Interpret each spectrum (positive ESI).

{"Spectrum": "F1", "SelectedIonMz": 424.3061, "ChargeState": "1+", "data": {"60.045": [51, "C2H6NO+"],"81.070": [34, "C6H9+"],"86.096": [14, "C5H12N+"],"100.076": [79, "C5H10NO+"],"105.070": [13, "C8H9+"],"107.086": [24, "C8H11+"],"110.071": 31,"121.101": [15, "C9H13+"],"126.022": 10,"145.101": [37, "C11H13+"],"147.117": [57, "C11H15+"],"156.077": 21,"157.101": [35, "C12H13+"],"159.117": [36, "C12H15+"],"161.132": [14, "C12H17+"],"163.112": [12, "C11H15O+"],"173.132": [12, "C13H17+"],"180.102": [12, "C10H14NO2+"],"191.143": [13, "C13H19O+"],"197.132": [14, "C15H17+"],"211.148": [12, "C16H19+"],"233.116": 13,"253.159": 11,"253.195": 54,"254.203": 36,"265.196": 12,"293.192": 11,"293.225": [13, "C22H29+"],"329.211": [99, "C21H29O3+ (C3H13NO2 lost)"],"335.237": [100, "C24H31O+ (H11NO4 lost)"],"336.240": 13,"347.221": [25, "C21H31O4+ (C3H11NO lost)"],"352.265": [32, "C24H34NO+ (H8O4 lost)"],"353.245": 44,"370.273": [24, "C24H36NO2+ (3 H2O lost)"],"406.296": [15, "C24H40NO4+ (H2O lost)"]}}
Assignment: Composition C24H42NO5+; not identified further. Class: Steroids and steroid derivatives. Estimated probability 0.98. It comes off at 212 s.

{"Spectrum": "F2", "SelectedIonMz": 447.3105, "ChargeState": "1+", "data": {"81.070": [49, "C6H9+"],"83.049": [21, "C5H7O+"],"93.070": [23, "C7H9+"],"95.086": [36, "C7H11+"],"101.060": [80, "C5H9O2+"],"105.070": [22, "C8H9+"],"107.086": [28, "C8H11+"],"109.101": [29, "C8H13+"],"119.086": [28, "C9H11+"],"121.101": [33, "C9H13+"],"123.081": [22, "C8H11O+"],"129.055": [23, "C6H9O3+"],"131.085": [30, "C10H11+"],"133.101": [25, "C10H13+"],"145.102": [40, "C11H13+"],"147.117": [39, "C11H15+"],"157.102": [22, "C12H13+"],"159.117": [39, "C12H15+"],"161.133": [30, "C12H17+"],"171.117": [24, "C13H15+"],"173.132": [30, "C13H17+"],"183.117": [20, "C14H15+"],"185.133": [20, "C14H17+"],"187.148": [21, "C14H19+"],"199.148": [21, "C15H19+"],"213.164": [23, "C16H21+"],"231.174": [22, "C16H23O+"],"239.180": [28, "C18H23+"],"253.195": [86, "C19H25+"],"255.211": [100, "C19H27+"],"271.205": [89, "C19H27O+"],"273.221": [37, "C19H29O+"],"393.281": [21, "C27H37O2+ (3 H2O lost)"],"411.290": [86, "C27H39O3+ (2 H2O lost)"],"429.300": [33, "C27H41O4+ (H2O lost)"],"447.307": [45, "C27H43O5+ (precursor)"]}}
Assignment: Composition C27H43O5+; not identified further. Estimated probability 0.99. It comes off at 212 s.

{"Spectrum": "F3", "SelectedIonMz": 311.0800, "ChargeState": "1+", "data": {"92.049": [22, "C6H6N+"],"108.044": [37, "C6H6NO+"],"154.061": [4, "C6H8N3O2+"],"155.069": 5,"156.011": [69, "C6H6NO2S+"],"156.077": [80, "C6H10N3O2+"],"218.023": [13, "C6H8N3O4S+ (C6H7N lost)"],"230.080": 3,"245.103": [19, "C12H13N4O2+ (H2O2S lost)"],"311.080": [100, "C12H15N4O4S+ (precursor)"]}}
Assignment: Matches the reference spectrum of Sulfadimethoxine. Formula C12H14N4O4S, ion [M+H]+, structure COc1cc(NS(=O)(=O)c2ccc(N)cc2)nc(OC)n1. Alternative with the same formula: Sulfadoxine (COc1ncnc(NS(=O)(=O)c2ccc(N)cc2)c1OC). It comes off at 213 s.

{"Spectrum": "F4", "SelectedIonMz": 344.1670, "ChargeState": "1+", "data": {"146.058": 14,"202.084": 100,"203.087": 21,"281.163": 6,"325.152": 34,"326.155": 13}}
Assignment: No annotation. It comes off at 211 s.

{"Spectrum": "F5", "SelectedIonMz": 319.1655, "ChargeState": "1+", "data": {"81.070": [6, "C6H9+"],"108.081": [6, "C7H10N+"],"124.076": [20, "C7H10NO+"],"126.022": 4,"126.092": [6, "C7H12NO+"],"132.081": [5, "C9H10N+"],"136.076": [23, "C8H10NO+"],"148.076": [65, "C9H10NO+"],"150.092": [5, "C9H12NO+"],"152.071": [19, "C8H10NO2+"],"166.050": [6, "C8H8NO3+"],"166.086": [100, "C9H12NO2+"],"188.070": [20, "C11H10NO2+"],"194.081": [75, "C10H12NO3+"],"194.118": [10, "C11H16NO2+"],"195.088": 11,"196.097": [27, "C10H14NO3+"],"214.086": [13, "C13H12NO2+"],"228.102": [14, "C14H14NO2+ (C3H9NO2 lost)"],"231.149": [9, "C14H19N2O+ (C3H4O3 lost)"],"241.096": [13, "C14H13N2O2+ (C3H10O2 lost)"],"244.121": 5,"255.112": [16, "C15H15N2O2+ (C2H8O2 lost)"],"256.097": [64, "C15H14NO3+ (C2H9NO lost)"],"258.206": 5,"259.144": [25, "C15H19N2O2+ (C2H4O2 lost)"],"273.159": [29, "C16H21N2O2+ (CH2O2 lost)"],"283.108": 11,"284.091": 15,"301.121": 5,"301.154": [38, "C17H21N2O3+ (H2O lost)"],"302.102": 45,"319.166": [34, "C17H23N2O4+ (precursor)"]}}
Assignment: Ion C17H23N2O4+, likely [M+H]+ of C17H22N2O4; structure open. Estimated probability 0.78. It comes off at 205 s.

{"Spectrum": "F6", "SelectedIonMz": 263.1274, "ChargeState": "1+", "data": {"55.018": [15, "C3H3O+"],"67.055": [10, "C5H7+"],"69.070": [8, "C5H9+"],"79.054": [25, "C6H7+"],"81.070": [14, "C6H9+"],"83.050": [7, "C5H7O+"],"83.086": [12, "C6H11+"],"91.054": [35, "C7H7+"],"93.070": [59, "C7H9+"],"95.049": [8, "C6H7O+"],"95.086": [9, "C7H11+"],"97.065": [5, "C6H9O+"],"105.034": [8, "C7H5O+"],"105.070": [12, "C8H9+"],"107.049": [20, "C7H7O+"],"109.065": [14, "C7H9O+"],"111.081": [44, "C7H11O+"],"123.044": [13, "C7H7O2+"],"123.081": [11, "C8H11O+"],"125.060": [32, "C7H9O2+"],"127.075": [42, "C7H11O2+"],"133.065": [10, "C9H9O+"],"135.080": [13, "C9H11O+"],"137.060": [22, "C8H9O2+"],"139.075": [100, "C8H11O2+"],"157.102": [9, "C12H13+"],"161.060": [9, "C10H9O2+"],"175.112": [8, "C12H15O+ (C3H4O3 lost)"],"179.071": [11, "C10H11O3+ (C5H8O lost)"],"189.128": [8, "C13H17O+ (C2H2O3 lost)"],"199.112": [5, "C14H15O+ (CH2O2 + H2O lost)"],"217.123": [44, "C14H17O2+ (CH2O2 lost)"],"245.117": [14, "C15H17O3+ (H2O lost)"],"263.128": [26, "C15H19O4+ (precursor)"]}}
Assignment: Composition C15H19O4+; not identified further. Estimated probability 1.00. It comes off at 203 s.

{"Spectrum": "F7", "SelectedIonMz": 329.2107, "ChargeState": "1+", "data": {"67.055": [5, "C5H7+"],"81.070": [6, "C6H9+"],"91.054": [6, "C7H7+"],"93.070": [6, "C7H9+"],"105.070": [10, "C8H9+"],"107.086": [9, "C8H11+"],"109.101": [12, "C8H13+"],"117.070": [6, "C9H9+"],"119.086": [7, "C9H11+"],"121.101": [21, "C9H13+"],"131.086": [8, "C10H11+"],"133.101": [13, "C10H13+"],"135.117": [18, "C10H15+"],"143.086": [8, "C11H11+"],"144.093": 6,"145.101": [31, "C11H13+"],"147.117": [56, "C11H15+"],"155.085": [7, "C12H11+"],"157.101": [15, "C12H13+"],"159.117": [37, "C12H15+"],"161.133": [8, "C12H17+"],"169.101": [6, "C13H13+"],"171.117": [10, "C13H15+"],"173.133": [6, "C13H17+"],"183.117": [5, "C14H15+"],"197.132": [5, "C15H17+"],"211.148": [7, "C16H19+"],"233.117": [38, "C14H17O3+ (C7H12 lost)"],"239.180": [9, "C18H23+ (C3H6O3 lost)"],"253.195": [80, "C19H25+ (C2H4O3 lost)"],"254.203": [100, "C19H26+•"],"255.208": 15,"265.195": [14, "C20H25+ (CH2O2 + H2O lost)"],"283.205": [16, "C20H27O+ (CH2O2 lost)"],"311.200": [12, "C21H27O2+ (H2O lost)"],"329.211": [81, "C21H29O3+ (precursor)"]}}
Assignment: Composition C21H29O3+; not identified further. Estimated probability 1.00. It comes off at 211 s.

{"Spectrum": "F8", "SelectedIonMz": 382.2583, "ChargeState": "1+", "data": {"109.101": [5, "C8H13+"],"121.101": [7, "C9H13+"],"126.022": 5,"133.101": [8, "C10H13+"],"135.117": [6, "C10H15+"],"145.101": [18, "C11H13+"],"147.117": [34, "C11H15+"],"157.102": [6, "C12H13+"],"159.117": [12, "C12H15+"],"161.132": [6, "C12H17+"],"163.112": [18, "C11H15O+"],"180.102": [6, "C10H14NO2+"],"233.117": 17,"253.195": [38, "C19H25+"],"254.203": [26, "C19H26+•"],"255.210": 6,"265.195": [10, "C20H25+"],"271.206": [6, "C19H27O+"],"283.205": [14, "C20H27O+ (CH9NO4 lost)"],"301.155": 5,"311.199": 14,"329.211": [100, "C21H29O3+ (2 H2O + NH3 lost)"],"330.216": 8,"347.221": [15, "C21H31O4+ (H2O + NH3 lost)"],"382.261": [9, "C21H36NO5+ (precursor)"]}}
Assignment: Ion C21H36NO5+, likely [M+NH4]+ of C21H32O5; structure open. Estimated probability 0.93. It comes off at 212 s.
